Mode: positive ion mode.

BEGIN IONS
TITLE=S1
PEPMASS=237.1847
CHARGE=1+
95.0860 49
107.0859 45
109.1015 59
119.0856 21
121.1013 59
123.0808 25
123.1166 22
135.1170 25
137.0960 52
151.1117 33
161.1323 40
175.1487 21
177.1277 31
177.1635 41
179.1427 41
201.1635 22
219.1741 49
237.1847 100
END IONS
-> The ion is C15H25O2+. Eluted at 9.3 min.
Assigned peaks: 237.1847 precursor; 219.1741 C15H23O+ loss of H2O; 201.1635 C15H21+ loss of 2 H2O; 179.1427 C12H19O+ loss of C3H6O; 177.1635 C13H21+ loss of C2H4O2; 177.1277 C12H17O+ loss of C3H8O; 175.1487 C13H19+ loss of C2H6O2; 161.1323 C12H17+ loss of C3H8O2; 151.1117 C10H15O+ loss of C5H10O; 137.0960 C9H13O+ loss of C6H12O; 135.1170 C10H15+ loss of C5H10O2; 123.1166 C9H15+ loss of C6H10O2; 123.0808 C8H11O+ loss of C7H14O; 121.1013 C9H13+ loss of C6H12O2; 119.0856 C9H11+ loss of C6H14O2; 109.1015 C8H13+ loss of C7H12O2; 107.0859 C8H11+ loss of C7H14O2; 95.0860 C7H11+ loss of C8H14O2

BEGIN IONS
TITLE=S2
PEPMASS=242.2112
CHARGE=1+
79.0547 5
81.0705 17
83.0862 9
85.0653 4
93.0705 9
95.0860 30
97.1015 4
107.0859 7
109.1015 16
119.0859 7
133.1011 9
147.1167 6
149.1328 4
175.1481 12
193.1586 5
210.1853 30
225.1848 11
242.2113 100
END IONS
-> The ion is C14H28NO2+. Eluted at 9.4 min.
Assigned peaks: 242.2113 precursor; 225.1848 C14H25O2+ loss of NH3; 210.1853 C13H24NO+ loss of CH4O; 193.1586 C13H21O+ loss of CH7NO; 175.1481 C13H19+ loss of CH9NO2; 149.1328 C11H17+ loss of C3H11NO2; 147.1167 C11H15+ loss of C3H13NO2; 133.1011 C10H13+ loss of C4H15NO2; 119.0859 C9H11+ loss of C5H17NO2; 109.1015 C8H13+ loss of C6H15NO2; 107.0859 C8H11+ loss of C6H17NO2; 97.1015 C7H13+ loss of C7H15NO2; 95.0860 C7H11+ loss of C7H17NO2; 93.0705 C7H9+ loss of C7H19NO2; 85.0653 C5H9O+ loss of C9H19NO; 83.0862 C6H11+ loss of C8H17NO2; 81.0705 C6H9+ loss of C8H19NO2; 79.0547 C6H7+ loss of C8H21NO2

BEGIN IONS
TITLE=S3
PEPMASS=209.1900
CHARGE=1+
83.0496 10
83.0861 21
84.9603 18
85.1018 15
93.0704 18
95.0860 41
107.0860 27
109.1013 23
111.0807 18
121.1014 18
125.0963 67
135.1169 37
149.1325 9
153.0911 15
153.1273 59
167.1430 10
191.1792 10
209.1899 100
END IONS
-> The ion is C14H25O+. Eluted at 9.4 min.
Assigned peaks: 209.1899 precursor; 191.1792 C14H23+ loss of H2O; 167.1430 C11H19O+ loss of C3H6; 153.1273 C10H17O+ loss of C4H8; 149.1325 C11H17+ loss of C3H8O; 135.1169 C10H15+ loss of C4H10O; 125.0963 C8H13O+ loss of C6H12; 121.1014 C9H13+ loss of C5H12O; 111.0807 C7H11O+ loss of C7H14; 109.1013 C8H13+ loss of C6H12O; 107.0860 C8H11+ loss of C6H14O; 95.0860 C7H11+ loss of C7H14O; 93.0704 C7H9+ loss of C7H16O; 85.1018 C6H13+ loss of C8H12O; 83.0861 C6H11+ loss of C8H14O; 83.0496 C5H7O+ loss of C9H18

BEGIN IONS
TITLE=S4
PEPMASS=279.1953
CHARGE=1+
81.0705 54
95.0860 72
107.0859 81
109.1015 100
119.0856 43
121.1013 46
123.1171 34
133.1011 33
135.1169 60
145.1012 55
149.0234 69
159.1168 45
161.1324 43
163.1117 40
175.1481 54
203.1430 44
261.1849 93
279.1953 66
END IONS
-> The ion is C17H27O3+. Eluted at 9.4 min.
Assigned peaks: 279.1953 precursor; 261.1849 C17H25O2+ loss of H2O; 203.1430 C14H19O+ loss of C3H8O2; 175.1481 C13H19+ loss of C4H8O3; 163.1117 C11H15O+ loss of C6H12O2; 161.1324 C12H17+ loss of C5H10O3; 159.1168 C12H15+ loss of C5H12O3; 145.1012 C11H13+ loss of C6H14O3; 135.1169 C10H15+ loss of C7H12O3; 133.1011 C10H13+ loss of C7H14O3; 123.1171 C9H15+ loss of C8H12O3; 121.1013 C9H13+ loss of C8H14O3; 119.0856 C9H11+ loss of C8H16O3; 109.1015 C8H13+ loss of C9H14O3; 107.0859 C8H11+ loss of C9H16O3; 95.0860 C7H11+ loss of C10H16O3; 81.0705 C6H9+ loss of C11H18O3

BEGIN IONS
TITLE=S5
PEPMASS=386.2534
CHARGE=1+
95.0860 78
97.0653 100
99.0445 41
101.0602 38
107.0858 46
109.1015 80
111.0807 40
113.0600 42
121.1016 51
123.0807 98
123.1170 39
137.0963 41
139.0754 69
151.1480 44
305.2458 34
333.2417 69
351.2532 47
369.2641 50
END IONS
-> C20H36NO6+; most likely C20H32O6 as [M+NH4]+. No structure assigned. Eluted at 9.5 min.
Assigned peaks: 151.1480 C11H19+; 139.0754 C8H11O2+; 137.0963 C9H13O+; 123.1170 C9H15+; 123.0807 C8H11O+; 121.1016 C9H13+; 113.0600 C6H9O2+; 111.0807 C7H11O+; 109.1015 C8H13+; 107.0858 C8H11+; 101.0602 C5H9O2+; 99.0445 C5H7O2+; 97.0653 C6H9O+; 95.0860 C7H11+

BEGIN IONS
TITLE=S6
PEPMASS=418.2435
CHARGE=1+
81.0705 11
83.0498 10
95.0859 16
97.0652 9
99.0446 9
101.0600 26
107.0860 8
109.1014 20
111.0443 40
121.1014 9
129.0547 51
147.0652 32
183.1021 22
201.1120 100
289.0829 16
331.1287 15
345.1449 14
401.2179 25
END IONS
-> The ion is C20H36NO8+. Eluted at 9.5 min.
Assigned peaks: 401.2179 C20H33O8+ loss of NH3; 201.1120 C10H17O4+; 183.1021 C10H15O3+; 147.0652 C6H11O4+; 129.0547 C6H9O3+; 121.1014 C9H13+; 111.0443 C6H7O2+; 109.1014 C8H13+; 107.0860 C8H11+; 101.0600 C5H9O2+; 99.0446 C5H7O2+; 97.0652 C6H9O+; 95.0859 C7H11+; 83.0498 C5H7O+; 81.0705 C6H9+

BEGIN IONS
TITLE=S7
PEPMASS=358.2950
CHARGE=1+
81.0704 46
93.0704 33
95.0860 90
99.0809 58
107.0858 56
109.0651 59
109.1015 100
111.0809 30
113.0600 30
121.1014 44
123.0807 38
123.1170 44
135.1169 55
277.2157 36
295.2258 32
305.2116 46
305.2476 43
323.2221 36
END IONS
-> The ion is C20H40NO4+. Eluted at 9.6 min.
Assigned peaks: 305.2476 C20H33O2+ loss of 2 H2O + NH3; 277.2157 C18H29O2+ loss of C2H11NO2; 135.1169 C10H15+; 123.1170 C9H15+; 123.0807 C8H11O+; 121.1014 C9H13+; 113.0600 C6H9O2+; 111.0809 C7H11O+; 109.1015 C8H13+; 109.0651 C7H9O+; 107.0858 C8H11+; 99.0809 C6H11O+; 95.0860 C7H11+; 93.0704 C7H9+; 81.0704 C6H9+

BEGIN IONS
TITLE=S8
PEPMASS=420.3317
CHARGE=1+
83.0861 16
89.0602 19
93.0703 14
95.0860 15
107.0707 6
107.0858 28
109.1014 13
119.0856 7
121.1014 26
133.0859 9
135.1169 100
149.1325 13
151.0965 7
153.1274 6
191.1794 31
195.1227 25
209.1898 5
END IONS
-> C22H46NO6+; most likely C22H42O6 as [M+NH4]+. No structure assigned. Eluted at 9.7 min.
Assigned peaks: 209.1898 C14H25O+; 195.1227 C8H19O5+; 191.1794 C14H23+; 153.1274 C10H17O+; 151.0965 C6H15O4+; 149.1325 C11H17+; 135.1169 C10H15+; 121.1014 C9H13+; 119.0856 C9H11+; 109.1014 C8H13+; 107.0858 C8H11+; 107.0707 C4H11O3+; 95.0860 C7H11+; 93.0703 C7H9+; 83.0861 C6H11+

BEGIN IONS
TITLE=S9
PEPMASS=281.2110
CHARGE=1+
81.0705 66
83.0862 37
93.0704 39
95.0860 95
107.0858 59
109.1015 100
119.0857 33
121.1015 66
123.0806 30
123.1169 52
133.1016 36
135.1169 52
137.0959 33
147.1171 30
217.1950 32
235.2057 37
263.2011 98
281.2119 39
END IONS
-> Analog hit: FA 18:2;O3 | [M+H-2H2O]+ | delta -12.0000 | -C. Ion formula C17H29O3+. The link is tentative. Eluted at 9.8 min.
Assigned peaks: 281.2119 precursor; 263.2011 C17H27O2+ loss of H2O; 235.2057 C16H27O+ loss of CH2O2; 217.1950 C16H25+ loss of CH2O2 + H2O; 147.1171 C11H15+ loss of C6H14O3; 137.0959 C9H13O+ loss of C8H16O2; 135.1169 C10H15+ loss of C7H14O3; 133.1016 C10H13+ loss of C7H16O3; 123.1169 C9H15+ loss of C8H14O3; 123.0806 C8H11O+ loss of C9H18O2; 121.1015 C9H13+ loss of C8H16O3; 119.0857 C9H11+ loss of C8H18O3; 109.1015 C8H13+ loss of C9H16O3; 107.0858 C8H11+ loss of C9H18O3; 95.0860 C7H11+ loss of C10H18O3; 93.0704 C7H9+ loss of C10H20O3; 83.0862 C6H11+ loss of C11H18O3; 81.0705 C6H9+

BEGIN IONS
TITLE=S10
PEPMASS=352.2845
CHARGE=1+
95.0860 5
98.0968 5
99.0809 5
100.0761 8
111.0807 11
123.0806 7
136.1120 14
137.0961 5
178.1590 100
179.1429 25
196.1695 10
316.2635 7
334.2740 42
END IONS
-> C21H38NO3+; most likely C21H37NO3 as [M+H]+. No structure assigned. Eluted at 9.8 min.
Assigned peaks: 334.2740 C21H36NO2+ loss of H2O; 316.2635 C21H34NO+ loss of 2 H2O; 196.1695 C12H22NO+ loss of C9H16O2; 179.1429 C12H19O+ loss of C9H19NO2; 178.1590 C12H20N+ loss of C9H18O3; 137.0961 C9H13O+; 136.1120 C9H14N+; 123.0806 C8H11O+; 111.0807 C7H11O+; 100.0761 C5H10NO+; 99.0809 C6H11O+; 98.0968 C6H12N+; 95.0860 C7H11+

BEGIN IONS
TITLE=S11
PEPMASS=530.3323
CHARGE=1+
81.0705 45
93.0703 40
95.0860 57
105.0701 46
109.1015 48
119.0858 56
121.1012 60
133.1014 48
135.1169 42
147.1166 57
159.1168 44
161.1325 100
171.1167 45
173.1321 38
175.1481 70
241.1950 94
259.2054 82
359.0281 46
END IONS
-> Level 3: related to the [M+NH4]+ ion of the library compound, C=C1C(OC2OC(CO)C(O)C(O)C2O)CC2C(C)(C)C(O)CCC2(C)C1CCC(C)=CCO, with +CO (+27.9949 Da). So [M+NH4]+ of C27H44O9. The formula is firmer than the structure. Eluted at 9.9 min.
Assigned peaks: 241.1950 C18H25+; 175.1481 C13H19+; 173.1321 C13H17+; 171.1167 C13H15+; 161.1325 C12H17+; 159.1168 C12H15+; 147.1166 C11H15+; 135.1169 C10H15+; 133.1014 C10H13+; 121.1012 C9H13+; 119.0858 C9H11+; 109.1015 C8H13+; 105.0701 C8H9+; 95.0860 C7H11+; 93.0703 C7H9+; 81.0705 C6H9+

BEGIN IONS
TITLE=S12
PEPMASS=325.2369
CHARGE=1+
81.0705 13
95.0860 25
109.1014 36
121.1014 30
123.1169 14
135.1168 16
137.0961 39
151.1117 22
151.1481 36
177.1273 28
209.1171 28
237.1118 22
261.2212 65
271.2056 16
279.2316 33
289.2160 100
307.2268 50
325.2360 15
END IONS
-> The ion is C19H33O4+. Eluted at 10.0 min.
Assigned peaks: 325.2360 precursor; 307.2268 C19H31O3+ loss of H2O; 289.2160 C19H29O2+ loss of 2 H2O; 279.2316 C18H31O2+ loss of CH2O2; 271.2056 C19H27O+ loss of 3 H2O; 261.2212 C18H29O+ loss of CH2O2 + H2O; 209.1171 C12H17O3+ loss of C7H16O; 177.1273 C12H17O+ loss of C7H16O3; 151.1481 C11H19+ loss of C8H14O4; 151.1117 C10H15O+ loss of C9H18O3; 137.0961 C9H13O+ loss of C10H20O3; 135.1168 C10H15+ loss of C9H18O4; 123.1169 C9H15+; 121.1014 C9H13+; 109.1014 C8H13+; 95.0860 C7H11+; 81.0705 C6H9+

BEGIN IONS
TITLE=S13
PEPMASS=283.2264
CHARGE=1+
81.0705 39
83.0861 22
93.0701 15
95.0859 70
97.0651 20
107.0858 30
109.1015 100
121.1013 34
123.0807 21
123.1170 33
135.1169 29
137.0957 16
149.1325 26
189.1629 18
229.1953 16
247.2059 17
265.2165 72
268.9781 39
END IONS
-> The ion is C17H31O3+. Eluted at 10.0 min.
Assigned peaks: 265.2165 C17H29O2+ loss of H2O; 247.2059 C17H27O+ loss of 2 H2O; 229.1953 C17H25+ loss of 3 H2O; 149.1325 C11H17+ loss of C6H14O3; 137.0957 C9H13O+ loss of C8H18O2; 135.1169 C10H15+ loss of C7H16O3; 123.1170 C9H15+ loss of C8H16O3; 123.0807 C8H11O+ loss of C9H20O2; 121.1013 C9H13+ loss of C8H18O3; 109.1015 C8H13+ loss of C9H18O3; 107.0858 C8H11+ loss of C9H20O3; 97.0651 C6H9O+ loss of C11H22O2; 95.0859 C7H11+ loss of C10H20O3; 93.0701 C7H9+ loss of C10H22O3; 83.0861 C6H11+; 81.0705 C6H9+

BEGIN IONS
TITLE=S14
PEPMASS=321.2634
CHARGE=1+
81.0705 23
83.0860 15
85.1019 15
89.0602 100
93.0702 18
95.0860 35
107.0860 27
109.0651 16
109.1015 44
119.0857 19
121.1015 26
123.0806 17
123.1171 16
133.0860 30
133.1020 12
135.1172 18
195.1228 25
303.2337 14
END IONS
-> C17H37O5+; most likely C17H36O5 as [M+H]+. No structure assigned. Eluted at 10.0 min.
Chance of each structure for C17H36O5 [M+H]+: 2-[2-[2-(2-nonoxyethoxy)ethoxy]ethoxy]ethanol, CCCCCCCCCOCCOCCOCCOCCO: 0.18; none of these: 0.82
Assigned peaks: 195.1228 C8H19O5+ loss of C9H18; 135.1172 C10H15+ loss of C7H22O5; 133.1020 C10H13+ loss of C7H24O5; 123.1171 C9H15+ loss of C8H22O5; 123.0806 C8H11O+ loss of C9H26O4; 121.1015 C9H13+; 119.0857 C9H11+; 109.1015 C8H13+; 109.0651 C7H9O+; 107.0860 C8H11+; 95.0860 C7H11+; 93.0702 C7H9+; 85.1019 C6H13+; 83.0860 C6H11+; 81.0705 C6H9+

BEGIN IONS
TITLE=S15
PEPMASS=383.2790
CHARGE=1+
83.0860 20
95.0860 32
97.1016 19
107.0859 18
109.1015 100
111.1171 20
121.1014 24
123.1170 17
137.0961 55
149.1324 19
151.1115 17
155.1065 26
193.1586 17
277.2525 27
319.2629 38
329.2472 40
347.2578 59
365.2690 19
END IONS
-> The ion is C22H39O5+. Eluted at 10.1 min.
Assigned peaks: 365.2690 C22H37O4+ loss of H2O; 347.2578 C22H35O3+ loss of 2 H2O; 329.2472 C22H33O2+ loss of 3 H2O; 319.2629 C21H35O2+ loss of CH2O2 + H2O; 277.2525 C19H33O+ loss of C3H6O4; 193.1586 C13H21O+ loss of C9H18O4; 155.1065 C9H15O2+; 151.1115 C10H15O+; 149.1324 C11H17+; 137.0961 C9H13O+; 123.1170 C9H15+; 121.1014 C9H13+; 111.1171 C8H15+; 109.1015 C8H13+; 107.0859 C8H11+; 97.1016 C7H13+; 95.0860 C7H11+; 83.0860 C6H11+

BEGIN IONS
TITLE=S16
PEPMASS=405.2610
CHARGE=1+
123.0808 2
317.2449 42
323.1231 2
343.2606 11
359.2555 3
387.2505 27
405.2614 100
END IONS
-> C22H38NaO5+; most likely C22H38O5 as [M+Na]+. No structure assigned. Eluted at 10.1 min.
Assigned peaks: 405.2614 precursor; 387.2505 C22H36NaO4+ loss of H2O; 359.2555 C21H36NaO3+ loss of CH2O2; 343.2606 C21H36NaO2+ loss of CH2O3; 317.2449 C19H34NaO2+ loss of C3H4O3; 123.0808 C8H11O+

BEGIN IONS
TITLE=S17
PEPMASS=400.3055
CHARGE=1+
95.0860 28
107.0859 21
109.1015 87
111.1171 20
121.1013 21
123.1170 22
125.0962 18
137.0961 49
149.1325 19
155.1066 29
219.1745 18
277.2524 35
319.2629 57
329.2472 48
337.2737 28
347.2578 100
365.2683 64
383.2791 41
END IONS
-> C22H42NO5+; most likely C22H38O5 as [M+NH4]+. No structure assigned. Eluted at 10.1 min.
Assigned peaks: 383.2791 C22H39O5+ loss of NH3; 365.2683 C22H37O4+ loss of H2O + NH3; 347.2578 C22H35O3+ loss of 2 H2O + NH3; 337.2737 C21H37O3+ loss of CH5NO2; 329.2472 C22H33O2+ loss of H9NO3; 319.2629 C21H35O2+ loss of CH7NO3; 277.2524 C19H33O+ loss of C3H9NO4; 219.1745 C15H23O+ loss of C7H19NO4; 155.1066 C9H15O2+; 149.1325 C11H17+; 137.0961 C9H13O+; 125.0962 C8H13O+; 123.1170 C9H15+; 121.1013 C9H13+; 111.1171 C8H15+; 109.1015 C8H13+; 107.0859 C8H11+; 95.0860 C7H11+

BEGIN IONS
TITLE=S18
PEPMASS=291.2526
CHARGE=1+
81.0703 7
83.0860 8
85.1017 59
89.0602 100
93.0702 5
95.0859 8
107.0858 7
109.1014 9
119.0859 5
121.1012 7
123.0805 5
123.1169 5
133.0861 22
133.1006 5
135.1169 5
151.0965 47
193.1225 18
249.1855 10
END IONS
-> C16H35O4+; most likely C16H34O4 as [M+H]+. No structure assigned. Class: Organooxygen compounds. Eluted at 10.2 min.
Chance of each structure for C16H34O4 [M+H]+: 2-[2-(2-decoxyethoxy)ethoxy]ethanol, CCCCCCCCCCOCCOCCOCCO: 0.30; 2-[2-[2-(8-methylnonoxy)ethoxy]ethoxy]ethanol, CC(C)CCCCCCCOCCOCCOCCO: 0.16; 2-[2-[2-(7-methylnonoxy)ethoxy]ethoxy]ethanol, CCC(C)CCCCCCOCCOCCOCCO: 0.06; 2-[2-[2-(3-methylnonoxy)ethoxy]ethoxy]ethanol, CCCCCCC(C)CCOCCOCCOCCO: 0.06; none of these: 0.42
Assigned peaks: 151.0965 C6H15O4+ loss of C10H20; 135.1169 C10H15+ loss of C6H20O4; 133.1006 C10H13+ loss of C6H22O4; 123.1169 C9H15+ loss of C7H20O4; 123.0805 C8H11O+ loss of C8H24O3; 121.1012 C9H13+ loss of C7H22O4; 119.0859 C9H11+ loss of C7H24O4; 109.1014 C8H13+ loss of C8H22O4; 107.0858 C8H11+ loss of C8H24O4; 95.0859 C7H11+ loss of C9H24O4; 93.0702 C7H9+ loss of C9H26O4; 85.1017 C6H13+; 83.0860 C6H11+; 81.0703 C6H9+

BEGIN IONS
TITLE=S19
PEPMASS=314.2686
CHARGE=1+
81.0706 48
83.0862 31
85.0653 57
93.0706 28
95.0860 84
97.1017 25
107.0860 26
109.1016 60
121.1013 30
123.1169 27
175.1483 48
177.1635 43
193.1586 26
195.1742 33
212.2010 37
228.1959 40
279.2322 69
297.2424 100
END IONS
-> The ion is C18H36NO3+. Eluted at 10.2 min.
Assigned peaks: 297.2424 C18H33O3+ loss of NH3; 279.2322 C18H31O2+ loss of H2O + NH3; 228.1959 C13H26NO2+ loss of C5H10O; 212.2010 C13H26NO+ loss of C5H10O2; 195.1742 C13H23O+ loss of C5H13NO2; 123.1169 C9H15+ loss of C9H21NO3; 121.1013 C9H13+ loss of C9H23NO3; 109.1016 C8H13+; 107.0860 C8H11+; 97.1017 C7H13+; 95.0860 C7H11+; 93.0706 C7H9+; 85.0653 C5H9O+; 83.0862 C6H11+; 81.0706 C6H9+

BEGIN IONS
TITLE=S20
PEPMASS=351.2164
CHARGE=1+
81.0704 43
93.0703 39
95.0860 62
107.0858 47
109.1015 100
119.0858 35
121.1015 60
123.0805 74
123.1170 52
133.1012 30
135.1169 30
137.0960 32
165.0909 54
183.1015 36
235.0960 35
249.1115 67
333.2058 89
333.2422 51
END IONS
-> C20H31O5+; most likely C20H30O5 as [M+H]+. No structure assigned. Eluted at 10.2 min.
Assigned peaks: 333.2058 C20H29O4+ loss of H2O; 249.1115 C14H17O4+ loss of C6H14O; 235.0960 C13H15O4+ loss of C7H16O; 183.1015 C10H15O3+ loss of C10H16O2; 165.0909 C10H13O2+ loss of C10H18O3; 137.0960 C9H13O+; 135.1169 C10H15+; 133.1012 C10H13+; 123.1170 C9H15+; 123.0805 C8H11O+; 121.1015 C9H13+; 119.0858 C9H11+; 109.1015 C8H13+; 107.0858 C8H11+; 95.0860 C7H11+; 93.0703 C7H9+; 81.0704 C6H9+

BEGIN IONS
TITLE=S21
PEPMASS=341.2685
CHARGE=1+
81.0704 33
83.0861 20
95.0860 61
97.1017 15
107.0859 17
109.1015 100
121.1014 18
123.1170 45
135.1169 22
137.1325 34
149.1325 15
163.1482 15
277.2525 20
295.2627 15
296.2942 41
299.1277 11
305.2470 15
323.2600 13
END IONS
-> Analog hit: FA 20:2 | [M+H]+ | delta +31.9898 | +O2. Likely C20H36O4, observed as [M+H]+. The scaffold is a hypothesis. Eluted at 10.2 min.
Assigned peaks: 305.2470 C20H33O2+ loss of 2 H2O; 163.1482 C12H19+ loss of C8H18O4; 149.1325 C11H17+ loss of C9H20O4; 137.1325 C10H17+; 135.1169 C10H15+; 123.1170 C9H15+; 121.1014 C9H13+; 109.1015 C8H13+; 107.0859 C8H11+; 97.1017 C7H13+; 95.0860 C7H11+; 83.0861 C6H11+; 81.0704 C6H9+

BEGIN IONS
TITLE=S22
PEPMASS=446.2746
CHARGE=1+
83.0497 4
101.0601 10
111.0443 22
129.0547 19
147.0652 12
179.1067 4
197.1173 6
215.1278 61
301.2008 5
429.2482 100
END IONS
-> The ion is C22H40NO8+. Eluted at 10.3 min.
Assigned peaks: 429.2482 C22H37O8+ loss of NH3; 301.2008 C16H29O5+ loss of C6H11NO3; 215.1278 C11H19O4+; 197.1173 C11H17O3+; 179.1067 C11H15O2+; 147.0652 C6H11O4+; 129.0547 C6H9O3+; 111.0443 C6H7O2+; 101.0601 C5H9O2+; 83.0497 C5H7O+

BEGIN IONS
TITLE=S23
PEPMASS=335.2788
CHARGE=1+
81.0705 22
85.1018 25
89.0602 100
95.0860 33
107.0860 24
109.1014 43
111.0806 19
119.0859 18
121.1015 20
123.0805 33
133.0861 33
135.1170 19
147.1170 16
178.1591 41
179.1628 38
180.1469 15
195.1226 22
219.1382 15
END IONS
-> C18H39O5+; most likely C18H38O5 as [M+H]+. No structure assigned. Class: Organooxygen compounds. Eluted at 10.4 min.
Chance of each structure for C18H38O5 [M+H]+: 2-[2-[2-(2-decoxyethoxy)ethoxy]ethoxy]ethanol, CCCCCCCCCCOCCOCCOCCOCCO: 0.28; none of these: 0.72
Assigned peaks: 195.1226 C8H19O5+ loss of C10H20; 147.1170 C11H15+ loss of C7H24O5; 135.1170 C10H15+; 123.0805 C8H11O+; 121.1015 C9H13+; 119.0859 C9H11+; 111.0806 C7H11O+; 109.1014 C8H13+; 107.0860 C8H11+; 95.0860 C7H11+; 85.1018 C6H13+; 81.0705 C6H9+

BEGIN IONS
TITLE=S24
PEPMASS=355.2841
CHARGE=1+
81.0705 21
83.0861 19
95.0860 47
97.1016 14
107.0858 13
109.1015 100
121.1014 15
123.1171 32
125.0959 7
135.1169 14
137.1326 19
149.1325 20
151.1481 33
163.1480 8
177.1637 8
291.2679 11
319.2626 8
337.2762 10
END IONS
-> C21H39O4+; most likely C21H38O4 as [M+H]+. No structure assigned. Eluted at 10.4 min.
Assigned peaks: 319.2626 C21H35O2+ loss of 2 H2O; 291.2679 C20H35O+ loss of CH2O2 + H2O; 177.1637 C13H21+ loss of C8H18O4; 163.1480 C12H19+ loss of C9H20O4; 151.1481 C11H19+; 149.1325 C11H17+; 137.1326 C10H17+; 135.1169 C10H15+; 125.0959 C8H13O+; 123.1171 C9H15+; 121.1014 C9H13+; 109.1015 C8H13+; 107.0858 C8H11+; 97.1016 C7H13+; 95.0860 C7H11+; 83.0861 C6H11+; 81.0705 C6H9+

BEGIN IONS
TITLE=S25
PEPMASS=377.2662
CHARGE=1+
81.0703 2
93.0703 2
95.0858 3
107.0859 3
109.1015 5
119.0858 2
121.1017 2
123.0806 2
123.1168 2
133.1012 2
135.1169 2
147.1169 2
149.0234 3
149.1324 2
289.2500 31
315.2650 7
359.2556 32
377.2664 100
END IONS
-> C21H38NaO4+; most likely C21H38O4 as [M+Na]+. No structure assigned. Eluted at 10.4 min.
Assigned peaks: 377.2664 precursor; 359.2556 C21H36NaO3+ loss of H2O; 289.2500 C18H34NaO+ loss of C3H4O3; 149.1324 C11H17+; 147.1169 C11H15+; 135.1169 C10H15+; 133.1012 C10H13+; 123.1168 C9H15+; 123.0806 C8H11O+; 121.1017 C9H13+; 119.0858 C9H11+; 109.1015 C8H13+; 107.0859 C8H11+; 95.0858 C7H11+; 93.0703 C7H9+; 81.0703 C6H9+

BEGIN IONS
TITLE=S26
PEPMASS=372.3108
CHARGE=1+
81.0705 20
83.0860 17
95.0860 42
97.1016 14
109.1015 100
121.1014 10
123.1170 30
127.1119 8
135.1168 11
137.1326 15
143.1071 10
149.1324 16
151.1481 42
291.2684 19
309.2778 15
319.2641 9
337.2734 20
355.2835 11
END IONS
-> The ion is C21H42NO4+. Eluted at 10.4 min.
Assigned peaks: 337.2734 C21H37O3+ loss of H2O + NH3; 319.2641 C21H35O2+ loss of 2 H2O + NH3; 291.2684 C20H35O+ loss of CH7NO3; 151.1481 C11H19+; 149.1324 C11H17+; 143.1071 C8H15O2+; 137.1326 C10H17+; 135.1168 C10H15+; 127.1119 C8H15O+; 123.1170 C9H15+; 121.1014 C9H13+; 109.1015 C8H13+; 97.1016 C7H13+; 95.0860 C7H11+; 83.0860 C6H11+; 81.0705 C6H9+

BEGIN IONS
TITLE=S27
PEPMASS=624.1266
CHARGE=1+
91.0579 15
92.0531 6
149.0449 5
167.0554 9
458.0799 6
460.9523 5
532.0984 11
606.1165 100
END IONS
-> No annotation. Eluted at 10.4 min.

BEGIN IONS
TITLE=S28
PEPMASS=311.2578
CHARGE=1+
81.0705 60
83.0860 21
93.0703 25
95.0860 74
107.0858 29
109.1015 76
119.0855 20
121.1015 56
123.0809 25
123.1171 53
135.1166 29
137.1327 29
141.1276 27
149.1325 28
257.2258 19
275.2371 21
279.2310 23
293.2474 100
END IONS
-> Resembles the [M+H]+ spectrum of FA 20:2 (m/z 309.2788); the precursor differs by +O -CH2. Ion C19H35O3+, neutral C19H34O3. The scaffold is a hypothesis. Eluted at 10.5 min.
Assigned peaks: 293.2474 C19H33O2+ loss of H2O; 275.2371 C19H31O+ loss of 2 H2O; 149.1325 C11H17+ loss of C8H18O3; 137.1327 C10H17+ loss of C9H18O3; 135.1166 C10H15+ loss of C9H20O3; 123.1171 C9H15+ loss of C10H20O3; 123.0809 C8H11O+ loss of C11H24O2; 121.1015 C9H13+ loss of C10H22O3; 119.0855 C9H11+ loss of C10H24O3; 109.1015 C8H13+; 107.0858 C8H11+; 95.0860 C7H11+; 93.0703 C7H9+; 83.0860 C6H11+; 81.0705 C6H9+

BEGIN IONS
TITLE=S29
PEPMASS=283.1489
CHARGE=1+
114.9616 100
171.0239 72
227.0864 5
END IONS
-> C12H28O3PS+; most likely C12H27O3PS as [M+H]+. No structure assigned. Eluted at 10.5 min.
Chance of each structure for C12H27O3PS [M+H]+: CCCCOP(=S)(OCCCC)OCCCC: 0.12; 1-[butoxy(butylsulfanyl)phosphoryl]oxybutane, CCCCOP(=O)(OCCCC)SCCCC: 0.10; CC(C)COP(=O)(OCC(C)C)SCC(C)C: 0.05; none of these: 0.73
Assigned peaks: 227.0864 C8H20O3PS+ loss of C4H8; 171.0239 C4H12O3PS+ loss of C8H16; 114.9616 H4O3PS+ loss of C12H24

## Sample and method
Source given for the study: environmental samples
MS platform: Q Exactive
Depth (m): 10
Method: C18 reverse phase, Q Exactive
Material: seawater dissolved organic matter
Extract: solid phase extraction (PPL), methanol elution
Setting: reef
Dataset: DOM samples from Aruba 2019
